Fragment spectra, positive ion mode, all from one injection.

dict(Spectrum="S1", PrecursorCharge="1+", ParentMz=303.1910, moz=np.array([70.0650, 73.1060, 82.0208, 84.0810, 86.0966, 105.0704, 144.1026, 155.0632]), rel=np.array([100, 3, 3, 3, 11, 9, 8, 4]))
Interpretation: Likely formula C14H26N2O5 ([M+H]+, ion C14H27N2O5+). Class: Carboxylic acids and derivatives. Confidence 0.97. Retention 145 s. Energy setting: 50.
Peak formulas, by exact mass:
- 70.0650 C4H8N+
- 86.0966 C5H12N+
- 105.0704 C8H9+
- 144.1026 C7H14NO2+

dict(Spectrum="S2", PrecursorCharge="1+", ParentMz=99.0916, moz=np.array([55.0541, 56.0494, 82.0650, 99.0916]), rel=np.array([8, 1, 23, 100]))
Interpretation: Composition C5H11N2+; not identified further. Class: Organonitrogen compounds. Confidence 1.00. Retention 147 s. Energy setting: 50.
Candidates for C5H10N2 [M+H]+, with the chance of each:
- 5-aminopentanenitrile, N#CCCCCN, p=0.44
- other, p=0.56
Peak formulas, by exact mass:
- 55.0541 C4H7+ (loss of CH4N2)
- 82.0650 C5H8N+ (loss of NH3)
- 99.0916 C5H11N2+ precursor

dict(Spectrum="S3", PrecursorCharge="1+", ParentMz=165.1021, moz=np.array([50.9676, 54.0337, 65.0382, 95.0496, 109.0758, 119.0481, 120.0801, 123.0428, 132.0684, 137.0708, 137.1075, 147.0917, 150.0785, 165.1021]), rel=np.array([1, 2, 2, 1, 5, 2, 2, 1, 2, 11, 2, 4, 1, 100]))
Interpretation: Likely formula C9H12N2O ([M+H]+, ion C9H13N2O+). Confidence 0.83. Retention 126 s. Energy setting: 50.
Peak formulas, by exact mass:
- 54.0337 C3H4N+
- 65.0382 C5H5+
- 95.0496 C6H7O+ (loss of C3H6N2)
- 109.0758 C6H9N2+ (loss of C3H4O)
- 119.0481 C8H7O+ (loss of CH6N2)
- 120.0801 C8H10N+ (loss of CH3NO)
- 132.0684 C8H8N2+•
- 137.0708 C7H9N2O+ (loss of C2H4)
- 137.1075 C8H13N2+ (loss of CO)
- 147.0917 C9H11N2+ (loss of H2O)
- 150.0785 C8H10N2O+•
- 165.1021 C9H13N2O+ precursor

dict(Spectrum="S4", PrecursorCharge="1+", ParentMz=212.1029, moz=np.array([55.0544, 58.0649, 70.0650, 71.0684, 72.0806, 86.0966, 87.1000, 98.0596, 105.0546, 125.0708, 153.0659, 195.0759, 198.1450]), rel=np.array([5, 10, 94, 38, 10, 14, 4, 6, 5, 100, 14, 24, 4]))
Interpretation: Composition C9H14N3O3+; not identified further. Class: Carboxylic acids and derivatives. Confidence 1.00. Retention 129 s. Energy setting: 50.
Candidates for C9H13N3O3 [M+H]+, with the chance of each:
- NC(=O)CC1NC(=O)C2CCCN2C1=O (in silico), p=0.13
- other, p=0.87
Peak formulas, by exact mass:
- 55.0544 C4H7+
- 58.0649 C3H8N+
- 70.0650 C4H8N+
- 72.0806 C4H10N+
- 86.0966 C5H12N+
- 98.0596 C5H8NO+
- 105.0546 C4H9O3+
- 125.0708 C6H9N2O+ (loss of C3H5NO2)
- 153.0659 C7H9N2O2+ (loss of C2H5NO)
- 195.0759 C9H11N2O3+ (loss of NH3)

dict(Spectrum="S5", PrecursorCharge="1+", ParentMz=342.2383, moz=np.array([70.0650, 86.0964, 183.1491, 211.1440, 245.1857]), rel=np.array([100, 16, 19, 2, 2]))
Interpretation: Composition C17H32N3O4+; not identified further. Class: Carboxylic acids and derivatives. Confidence 1.00. Retention 129 s. Energy setting: 50.
Peak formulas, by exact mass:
- 70.0650 C4H8N+
- 86.0964 C5H12N+
- 183.1491 C10H19N2O+

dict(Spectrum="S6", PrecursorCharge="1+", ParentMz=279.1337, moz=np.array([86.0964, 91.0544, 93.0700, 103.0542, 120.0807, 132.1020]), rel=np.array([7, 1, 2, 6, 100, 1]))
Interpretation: Likely formula C14H18N2O4 ([M+H]+, ion C14H19N2O4+). Class: Carboxylic acids and derivatives. Confidence 0.98. Retention 136 s. Energy setting: 50.
Candidates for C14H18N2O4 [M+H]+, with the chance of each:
- 2-(2-acetamidopropanoylamino)-3-phenylpropanoic acid, CC(=O)NC(C)C(=O)NC(Cc1ccccc1)C(=O)O, p=0.08
- NC(Cc1ccccc1)C(=O)N1CC(O)CC1C(=O)O, p=0.05
- 2-[[(2S)-2-acetamido-3-phenylpropanoyl]amino]propanoic acid, CC(=O)NC(Cc1ccccc1)C(=O)NC(C)C(=O)O, p=0.03
- other, p=0.84
Peak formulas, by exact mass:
- 86.0964 C5H12N+
- 103.0542 C8H7+
- 120.0807 C8H10N+

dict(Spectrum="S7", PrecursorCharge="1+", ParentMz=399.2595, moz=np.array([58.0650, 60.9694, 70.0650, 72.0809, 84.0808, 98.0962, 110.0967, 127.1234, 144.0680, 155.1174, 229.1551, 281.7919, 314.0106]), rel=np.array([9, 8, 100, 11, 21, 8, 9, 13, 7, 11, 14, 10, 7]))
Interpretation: Likely formula C19H34N4O5 ([M+H]+, ion C19H35N4O5+). Confidence 0.91. Retention 140 s. Energy setting: 50.
Candidates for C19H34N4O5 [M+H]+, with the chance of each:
- CCC(C)C(NC(=O)C1CCCN1C(=O)C(NC(=O)C(C)N)C(C)C)C(=O)O, p=0.18
- CC(C)CC(NC(=O)C1CCCN1C(=O)C(NC(=O)C(C)N)C(C)C)C(=O)O (in silico), p=0.04
- other, p=0.78
Peak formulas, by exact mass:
- 58.0650 C3H8N+
- 70.0650 C4H8N+
- 72.0809 C4H10N+
- 84.0808 C5H10N+
- 98.0962 C6H12N+
- 110.0967 C7H12N+
- 127.1234 C7H15N2+
- 155.1174 C8H15N2O+
- 229.1551 C11H21N2O3+

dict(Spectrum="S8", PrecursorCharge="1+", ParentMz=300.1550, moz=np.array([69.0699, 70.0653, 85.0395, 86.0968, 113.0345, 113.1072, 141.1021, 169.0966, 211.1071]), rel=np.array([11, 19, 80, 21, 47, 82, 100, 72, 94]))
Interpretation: Likely formula C13H21N3O5 ([M+H]+, ion C13H22N3O5+). Class: Carboxylic acids and derivatives. Confidence 0.92. Retention 139 s. Energy setting: 50.
Peak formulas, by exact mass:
- 69.0699 C5H9+
- 70.0653 C4H8N+
- 85.0395 C3H5N2O+
- 86.0968 C5H12N+
- 113.0345 C4H5N2O2+
- 113.1072 C6H13N2+
- 141.1021 C7H13N2O+
- 169.0966 C8H13N2O2+
- 211.1071 C10H15N2O3+ (loss of C3H7NO2)

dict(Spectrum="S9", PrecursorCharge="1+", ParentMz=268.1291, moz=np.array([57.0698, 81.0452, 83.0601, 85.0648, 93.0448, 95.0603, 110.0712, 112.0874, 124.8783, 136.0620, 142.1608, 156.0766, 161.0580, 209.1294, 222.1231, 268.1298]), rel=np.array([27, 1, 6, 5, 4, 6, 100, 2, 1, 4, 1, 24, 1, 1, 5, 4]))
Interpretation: Likely formula C12H17N3O4 ([M+H]+, ion C12H18N3O4+). Class: Carboxylic acids and derivatives. Confidence 0.95. Retention 152 s. Energy setting: 50.
Peak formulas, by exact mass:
- 57.0698 C4H9+
- 83.0601 C4H7N2+
- 85.0648 C5H9O+
- 93.0448 C5H5N2+
- 95.0603 C5H7N2+
- 110.0712 C5H8N3+
- 156.0766 C6H10N3O2+
- 222.1231 C11H16N3O2+ (loss of CH2O2)
- 268.1298 C12H18N3O4+ precursor

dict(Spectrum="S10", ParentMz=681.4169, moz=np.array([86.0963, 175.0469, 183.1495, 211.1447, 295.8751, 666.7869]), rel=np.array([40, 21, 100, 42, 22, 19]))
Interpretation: No annotation. Retention 121 s. Energy setting: 50.

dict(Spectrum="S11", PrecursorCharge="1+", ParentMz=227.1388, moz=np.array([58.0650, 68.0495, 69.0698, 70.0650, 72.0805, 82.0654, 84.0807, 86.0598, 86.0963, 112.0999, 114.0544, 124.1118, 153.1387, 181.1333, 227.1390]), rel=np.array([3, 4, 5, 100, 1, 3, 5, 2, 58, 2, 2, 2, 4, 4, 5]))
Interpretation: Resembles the [M+H]+ spectrum of Pro-ile (CCC(C)C(NC(=O)C1CCCN1)C(=O)O, m/z 229.1547); the precursor differs by -H2. Likely C11H18N2O3, observed as [M+H]+. The scaffold is a hypothesis. Retention 151 s. Energy setting: 50.
Peak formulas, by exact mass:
- 68.0495 C4H6N+
- 69.0698 C5H9+
- 70.0650 C4H8N+
- 72.0805 C4H10N+
- 82.0654 C5H8N+
- 84.0807 C5H10N+
- 86.0963 C5H12N+
- 114.0544 C5H8NO2+
- 181.1333 C10H17N2O+ (loss of CH2O2)
- 227.1390 C11H19N2O3+ precursor

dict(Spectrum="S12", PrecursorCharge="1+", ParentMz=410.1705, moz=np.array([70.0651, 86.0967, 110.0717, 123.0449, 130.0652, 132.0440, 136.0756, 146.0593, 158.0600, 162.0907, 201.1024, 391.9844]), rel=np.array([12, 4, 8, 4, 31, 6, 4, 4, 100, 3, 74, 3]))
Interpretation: Likely formula C22H23N3O5 ([M+H]+, ion C22H24N3O5+). Confidence 0.75. Retention 138 s. Energy setting: 50.
Peak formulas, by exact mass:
- 70.0651 C4H8N+
- 86.0967 C5H12N+
- 110.0717 C5H8N3+
- 130.0652 C9H8N+
- 132.0440 C8H6NO+
- 136.0756 C8H10NO+
- 158.0600 C10H8NO+
- 201.1024 C12H13N2O+

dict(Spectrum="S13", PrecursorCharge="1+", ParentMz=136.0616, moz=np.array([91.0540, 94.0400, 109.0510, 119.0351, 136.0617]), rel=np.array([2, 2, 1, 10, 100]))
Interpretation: Composition C5H6N5+; not identified further. Class: Imidazopyrimidines. Confidence 1.00. Retention 138 s. Energy setting: 50.
Peak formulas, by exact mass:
- 94.0400 C4H4N3+ (loss of CH2N2)
- 109.0510 C4H5N4+ (loss of HCN)
- 119.0351 C5H3N4+ (loss of NH3)
- 136.0617 C5H6N5+ precursor

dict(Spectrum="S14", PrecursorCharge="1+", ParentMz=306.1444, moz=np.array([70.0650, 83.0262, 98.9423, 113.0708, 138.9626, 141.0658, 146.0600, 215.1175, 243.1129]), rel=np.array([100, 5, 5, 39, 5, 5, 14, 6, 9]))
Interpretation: Likely formula C15H19N3O4 ([M+H]+, ion C15H20N3O4+). Class: Carboxylic acids and derivatives. Confidence 0.99. Retention 134 s. Energy setting: 50.
Candidates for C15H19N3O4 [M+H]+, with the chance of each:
- NC(=O)N1CCCC1C(=O)NC(Cc1ccccc1)C(=O)O (in silico), p=0.13
- other, p=0.87
Peak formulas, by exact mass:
- 70.0650 C4H8N+
- 113.0708 C5H9N2O+
- 141.0658 C6H9N2O2+
- 146.0600 C9H8NO+
- 215.1175 C13H15N2O+ (loss of C2H5NO3)
- 243.1129 C14H15N2O2+ (loss of CH5NO2)

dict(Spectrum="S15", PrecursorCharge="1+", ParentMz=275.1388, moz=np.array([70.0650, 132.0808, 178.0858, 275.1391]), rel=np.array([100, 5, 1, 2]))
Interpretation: Likely formula C15H18N2O3 ([M+H]+, ion C15H19N2O3+). Class: Carboxylic acids and derivatives. Confidence 0.97. Retention 151 s. Energy setting: 50.
Candidates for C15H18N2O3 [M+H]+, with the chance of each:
- O=C(O)C1Cc2ccccc2CN1C(=O)C1CCCN1, p=0.32
- O=C(NC1(C(=O)O)Cc2ccccc2C1)C1CCCN1 (in silico), p=0.05
- O=C(O)C1c2ccccc2CCN1C(=O)C1CCCN1, p=0.04
- other, p=0.59
Peak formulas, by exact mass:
- 70.0650 C4H8N+
- 132.0808 C9H10N+
- 275.1391 C15H19N2O3+ precursor

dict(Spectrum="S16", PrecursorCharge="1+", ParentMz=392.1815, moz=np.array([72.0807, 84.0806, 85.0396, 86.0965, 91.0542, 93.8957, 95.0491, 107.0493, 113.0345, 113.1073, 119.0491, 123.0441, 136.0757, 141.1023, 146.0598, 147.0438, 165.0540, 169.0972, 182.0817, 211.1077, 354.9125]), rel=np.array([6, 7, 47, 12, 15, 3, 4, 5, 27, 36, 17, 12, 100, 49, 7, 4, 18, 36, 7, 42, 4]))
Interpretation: Likely formula C19H25N3O6 ([M+H]+, ion C19H26N3O6+). Class: Carboxylic acids and derivatives. Confidence 0.98. Retention 132 s. Energy setting: 50.
Candidates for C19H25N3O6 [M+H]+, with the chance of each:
- CC(C)CC1NC(=O)C(CC(=O)NC(Cc2ccc(O)cc2)C(=O)O)NC1=O (in silico), p=0.20
- other, p=0.80
Peak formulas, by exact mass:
- 72.0807 C4H10N+
- 84.0806 C5H10N+
- 85.0396 C3H5N2O+
- 86.0965 C5H12N+
- 91.0542 C7H7+
- 107.0493 C7H7O+
- 113.0345 C4H5N2O2+
- 113.1073 C6H13N2+
- 119.0491 C8H7O+
- 123.0441 C7H7O2+
- 136.0757 C8H10NO+
- 141.1023 C7H13N2O+
- 146.0598 C9H8NO+
- 165.0540 C9H9O3+
- 169.0972 C8H13N2O2+
- 182.0817 C9H12NO3+
- 211.1077 C10H15N2O3+

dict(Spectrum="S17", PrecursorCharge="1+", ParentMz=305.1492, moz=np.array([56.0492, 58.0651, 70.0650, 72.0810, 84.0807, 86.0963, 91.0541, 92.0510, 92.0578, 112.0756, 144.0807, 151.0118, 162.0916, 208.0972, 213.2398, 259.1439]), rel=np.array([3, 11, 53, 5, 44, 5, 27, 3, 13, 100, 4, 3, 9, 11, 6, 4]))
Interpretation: Likely formula C16H20N2O4 ([M+H]+, ion C16H21N2O4+). Class: Carboxylic acids and derivatives. Confidence 0.81. Retention 149 s. Energy setting: 50.
Peak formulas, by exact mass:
- 58.0651 C3H8N+
- 70.0650 C4H8N+
- 72.0810 C4H10N+
- 84.0807 C5H10N+
- 86.0963 C5H12N+
- 91.0541 C7H7+
- 112.0756 C6H10NO+
- 144.0807 C10H10N+
- 162.0916 C10H12NO+
- 208.0972 C11H14NO3+ (loss of C5H7NO)
- 259.1439 C15H19N2O2+ (loss of CH2O2)

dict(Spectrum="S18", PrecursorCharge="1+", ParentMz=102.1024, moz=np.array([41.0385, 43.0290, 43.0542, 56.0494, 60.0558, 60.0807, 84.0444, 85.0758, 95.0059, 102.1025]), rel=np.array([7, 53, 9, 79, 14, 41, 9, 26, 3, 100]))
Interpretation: Likely formula C4H11N3 ([M+H]+, ion C4H12N3+). Class: Organonitrogen compounds. Confidence 0.99. Retention 134 s. Energy setting: 50.
Candidates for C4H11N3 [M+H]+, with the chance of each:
- 2-propylguanidine, CCCN=C(N)N, p=0.31
- other, p=0.69
Peak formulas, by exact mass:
- 41.0385 C3H5+ (loss of CH7N3)
- 43.0542 C3H7+ (loss of CH5N3)
- 56.0494 C3H6N+ (loss of CH6N2)
- 60.0807 C3H10N+ (loss of CH2N2)
- 85.0758 C4H9N2+ (loss of NH3)
- 102.1025 C4H12N3+ precursor

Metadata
Species: Escherichia coli
Mass spectrometer: Thermo Orbitrap Exploris 240
Time: 0 h
Dose: 4x MIC
Material: culture supernatant
Strain: clinical isolate
Data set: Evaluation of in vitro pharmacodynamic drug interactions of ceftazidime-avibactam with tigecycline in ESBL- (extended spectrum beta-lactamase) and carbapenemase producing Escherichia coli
